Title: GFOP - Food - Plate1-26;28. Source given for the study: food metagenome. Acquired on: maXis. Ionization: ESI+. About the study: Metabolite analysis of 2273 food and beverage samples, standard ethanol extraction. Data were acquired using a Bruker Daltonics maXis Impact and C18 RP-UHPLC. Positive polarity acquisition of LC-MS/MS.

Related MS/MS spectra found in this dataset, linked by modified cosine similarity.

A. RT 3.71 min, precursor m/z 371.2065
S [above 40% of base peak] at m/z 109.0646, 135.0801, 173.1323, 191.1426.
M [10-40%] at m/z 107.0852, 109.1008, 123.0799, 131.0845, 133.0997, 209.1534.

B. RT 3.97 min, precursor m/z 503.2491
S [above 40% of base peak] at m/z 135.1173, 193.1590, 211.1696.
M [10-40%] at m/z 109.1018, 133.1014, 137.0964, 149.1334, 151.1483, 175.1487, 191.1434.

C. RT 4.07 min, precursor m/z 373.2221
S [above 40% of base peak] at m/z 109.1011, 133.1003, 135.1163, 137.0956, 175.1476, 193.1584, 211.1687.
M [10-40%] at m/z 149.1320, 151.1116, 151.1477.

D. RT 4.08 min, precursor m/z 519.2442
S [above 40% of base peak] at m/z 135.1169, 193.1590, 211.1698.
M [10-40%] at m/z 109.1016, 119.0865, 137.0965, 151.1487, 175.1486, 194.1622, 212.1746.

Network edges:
B vs C: delta m/z 130.0270, +C5H6O4
D vs C: delta m/z 146.0221, +C5H6O5
C vs A: delta m/z 2.0156, +H2

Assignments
C: Level 2: C19H32O7 | [M+H]+ | CC1=C(CCC(C)OC2OC(CO)C(O)C(O)C2O)C(C)(C)CC(=O)C1 A positional isomer or stereoisomer could give the same spectrum.
B: Fragment formulas: 211.1696 C13H23O2+, 193.1590 C13H21O+, 175.1487 C13H19+, 137.0964 C9H13O+, 135.1173 C10H15+, 133.1014 C10H13+. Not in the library, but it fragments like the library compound (CC1=CC(=O)CC(C)(C)C1CCC(C)OC1OC(COC2OCC(O)C(O)C2O)C(O)C(O)C1O) offset by -2.0157 = -H2. Ion C24H39O11+, neutral C24H38O11. The formula is firmer than the structure.
D: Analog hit: a known compound | CC1=CC(=O)CC(C)(C)C1CCC(C)OC1OC(COC2OCC(O)C(O)C2O)C(O)C(O)C1O | [M+H]+ | delta +13.9793 | +O -H2. Formula C24H38O12, [M+H]+. Likely change: CH2 oxidized to a carbonyl.
A: Fragment formulas: 209.1534 C13H21O2+, 191.1426 C13H19O+, 173.1323 C13H17+, 135.0801 C9H11O+, 109.1008 C8H13+, 109.0646 C7H9O+. Level 3: related to the [M+H]+ ion of 2-Cyclohexen-1-one, 3-[3-(beta-D-glucopyranosyloxy)butyl]-2,4,4-trimethyl-, CC(CC=C1C(C)C(=O)CCC1(C)C)OC1OC(CO)C(O)C(O)C1O, with -H2 (-2.0157 Da). So [M+H]+ of C19H30O7. The formula is firmer than the structure.
